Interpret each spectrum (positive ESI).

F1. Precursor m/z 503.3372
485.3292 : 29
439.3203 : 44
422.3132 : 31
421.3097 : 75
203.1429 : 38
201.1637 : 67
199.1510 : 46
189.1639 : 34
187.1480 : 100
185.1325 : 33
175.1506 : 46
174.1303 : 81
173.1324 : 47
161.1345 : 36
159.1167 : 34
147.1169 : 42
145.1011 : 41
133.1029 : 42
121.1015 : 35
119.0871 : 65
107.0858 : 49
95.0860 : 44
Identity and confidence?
Ion C30H47O6+, likely [M+H]+ of C30H46O6; structure open. Likely class: Prenol lipids. Confidence 0.92. Retention time: 4.3 min.
Peaks: m/z 95.0860 C7H11+ | m/z 107.0858 C8H11+ | m/z 145.1011 C11H13+ | m/z 147.1169 C11H15+ | m/z 159.1167 C12H15+ | m/z 173.1324 C13H17+ | m/z 185.1325 C14H17+ | m/z 187.1480 C14H19+ | m/z 189.1639 C14H21+ | m/z 201.1637 C15H21+ | m/z 203.1429 C14H19O+ | m/z 421.3097 C29H41O2+ (loss of CH6O4) | m/z 439.3203 C29H43O3+ (loss of CH2O2 + H2O)

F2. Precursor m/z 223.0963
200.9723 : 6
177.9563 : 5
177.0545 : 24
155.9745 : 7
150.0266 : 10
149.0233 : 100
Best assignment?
Diethyl phthalate, CCOC(=O)c1ccccc1C(=O)OCC; C12H14O4, [M+H]+. No standard was run. Likely class: Benzene and substituted derivatives. Confidence 0.92. Retention time: 4.4 min.
Peaks: m/z 149.0233 C8H5O3+ (loss of C4H10O) | m/z 177.0545 C10H9O3+ (loss of C2H6O)
Chance of each structure for C12H14O4 [M+H]+: 0.92 Diethyl phthalate, CCOC(=O)c1ccccc1C(=O)OCC | 0.08 something else

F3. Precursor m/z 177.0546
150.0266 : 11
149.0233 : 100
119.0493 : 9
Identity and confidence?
Ion formula C10H9O3+; adduct and structure open. Possibly formed in the source. Confidence 0.96. Retention time: 4.4 min.
Peaks: m/z 119.0493 C8H7O+ (loss of C2H2O2) | m/z 149.0233 C8H5O3+ (loss of C2H4)

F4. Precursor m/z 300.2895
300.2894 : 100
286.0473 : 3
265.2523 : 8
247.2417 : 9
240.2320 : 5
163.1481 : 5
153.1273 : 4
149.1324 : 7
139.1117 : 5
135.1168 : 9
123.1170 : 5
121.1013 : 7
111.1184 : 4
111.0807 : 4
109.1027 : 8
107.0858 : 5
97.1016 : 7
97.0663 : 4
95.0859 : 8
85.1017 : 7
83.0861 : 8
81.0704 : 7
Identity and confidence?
Ion formula C18H38NO2+; adduct and structure open. Likely class: Fatty Acyls. Confidence 0.99. Retention time: 4.4 min.
Peaks: m/z 81.0704 C6H9+ | m/z 83.0861 C6H11+ | m/z 85.1017 C6H13+ | m/z 95.0859 C7H11+ | m/z 97.1016 C7H13+ | m/z 107.0858 C8H11+ | m/z 111.0807 C7H11O+ | m/z 123.1170 C9H15+ | m/z 135.1168 C10H15+ | m/z 139.1117 C9H15O+ | m/z 149.1324 C11H17+ | m/z 153.1273 C10H17O+ | m/z 163.1481 C12H19+ | m/z 240.2320 C15H30NO+ (loss of C3H8O) | m/z 247.2417 C18H31+ (loss of 2 H2O + NH3) | m/z 265.2523 C18H33O+ (loss of H2O + NH3) | m/z 300.2894 C18H38NO2+ (precursor)

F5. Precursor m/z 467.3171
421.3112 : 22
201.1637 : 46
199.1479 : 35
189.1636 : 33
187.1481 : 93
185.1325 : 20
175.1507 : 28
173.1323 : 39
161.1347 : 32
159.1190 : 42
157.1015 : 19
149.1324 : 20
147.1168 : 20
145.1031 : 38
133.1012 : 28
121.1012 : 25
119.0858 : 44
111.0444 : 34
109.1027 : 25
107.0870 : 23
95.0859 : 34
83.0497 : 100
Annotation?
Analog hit: enoxolone | CC1(C(=O)O)CCC2(C)CCC3(C)C(=CC(=O)C4C5(C)CCC(O)C(C)(C)C5CCC43C)C2C1 | [M+H-H2O]+ | delta +13.9793 | +O -H2. That gives C30H43O4+. The formula is firmer than the structure. Retention time: 4.5 min.
Peaks: m/z 83.0497 C5H7O+ | m/z 95.0859 C7H11+ | m/z 119.0858 C9H11+ | m/z 133.1012 C10H13+ | m/z 147.1168 C11H15+ | m/z 149.1324 C11H17+ | m/z 157.1015 C12H13+ | m/z 173.1323 C13H17+ | m/z 185.1325 C14H17+ | m/z 187.1481 C14H19+ | m/z 189.1636 C14H21+ | m/z 199.1479 C15H19+ | m/z 201.1637 C15H21+ | m/z 421.3112 C29H41O2+ (loss of CH2O2)

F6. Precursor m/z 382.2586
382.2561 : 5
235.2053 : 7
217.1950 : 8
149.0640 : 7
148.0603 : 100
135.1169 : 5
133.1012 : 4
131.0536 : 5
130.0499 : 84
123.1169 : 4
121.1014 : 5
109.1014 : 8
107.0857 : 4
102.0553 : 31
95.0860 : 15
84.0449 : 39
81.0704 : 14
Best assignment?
Ion C21H36NO5+, likely [M+H]+ of C21H35NO5; structure open. Likely class: Carboxylic acids and derivatives. Confidence 0.95. Retention time: 4.5 min.
Peaks: m/z 81.0704 C6H9+ | m/z 84.0449 C4H6NO+ | m/z 95.0860 C7H11+ | m/z 102.0553 C4H8NO2+ | m/z 107.0857 C8H11+ | m/z 109.1014 C8H13+ | m/z 123.1169 C9H15+ | m/z 130.0499 C5H8NO3+ | m/z 133.1012 C10H13+ | m/z 135.1169 C10H15+ | m/z 148.0603 C5H10NO4+ | m/z 217.1950 C16H25+ | m/z 235.2053 C16H27O+ | m/z 382.2561 C21H36NO5+ (precursor)

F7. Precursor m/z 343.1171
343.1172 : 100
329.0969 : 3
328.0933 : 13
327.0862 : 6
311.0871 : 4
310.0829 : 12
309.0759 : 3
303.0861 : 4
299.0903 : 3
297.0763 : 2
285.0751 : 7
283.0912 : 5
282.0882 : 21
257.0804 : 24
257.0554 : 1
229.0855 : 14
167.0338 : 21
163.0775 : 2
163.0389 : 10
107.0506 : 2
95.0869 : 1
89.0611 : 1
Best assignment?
Ion C19H19O6+, likely [M+H]+ of C19H18O6; structure open. Confidence 1.00. Retention time: 4.5 min.
Peaks: m/z 163.0389 C9H7O3+ | m/z 167.0338 C8H7O4+ | m/z 229.0855 C14H13O3+ | m/z 257.0804 C15H13O4+ (loss of C4H6O2) | m/z 282.0882 C17H14O4+• | m/z 285.0751 C16H13O5+ (loss of C3H6O) | m/z 297.0763 C17H13O5+ (loss of C2H6O) | m/z 303.0861 C16H15O6+ (loss of C3H4) | m/z 309.0759 C18H13O5+ (loss of CH6O) | m/z 310.0829 C18H14O5+• | m/z 327.0862 C18H15O6+ (loss of CH4) | m/z 328.0933 C18H16O6+• | m/z 343.1172 C19H19O6+ (precursor)
Chance of each structure for C19H18O6 [M+H]+: 0.22 Scutellarein tetramethyl ether, COc1ccc(-c2cc(=O)c3c(OC)c(OC)c(OC)cc3o2)cc1 | 0.04 COc1cc(OC)c2c(=O)cc(-c3ccc(OC)c(OC)c3)oc2c1 | 0.74 something else

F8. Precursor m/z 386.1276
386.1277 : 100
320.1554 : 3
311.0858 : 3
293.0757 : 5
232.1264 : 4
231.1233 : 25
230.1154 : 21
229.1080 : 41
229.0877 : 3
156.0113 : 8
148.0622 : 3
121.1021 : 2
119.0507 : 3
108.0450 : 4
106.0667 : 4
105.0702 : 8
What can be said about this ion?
Ion C18H20N5O3S+, likely [M+H]+ of C18H19N5O3S; structure open. Confidence 0.92. Retention time: 4.5 min.
Peaks: m/z 105.0702 C8H9+ | m/z 108.0450 C6H6NO+ | m/z 148.0622 C6H6N5+ | m/z 156.0113 C6H6NO2S+ | m/z 229.1080 C12H13N4O+ | m/z 293.0757 C17H13N2OS+ (loss of CH7N3O2) | m/z 311.0858 C17H15N2O2S+ (loss of CH5N3O) | m/z 386.1277 C18H20N5O3S+ (precursor)

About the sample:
Source given for the study: Homo sapiens
Acquired on: Q Exactive
Preparation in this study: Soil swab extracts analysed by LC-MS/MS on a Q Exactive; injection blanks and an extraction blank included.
Treatment: corpse decomposition
Health: pre rupture
Material: soil beneath corpse left hip
Time: 4 days since placement
Setting: pine forest
Dataset: Soil from Forensics Body Decomposition Project
MassIVE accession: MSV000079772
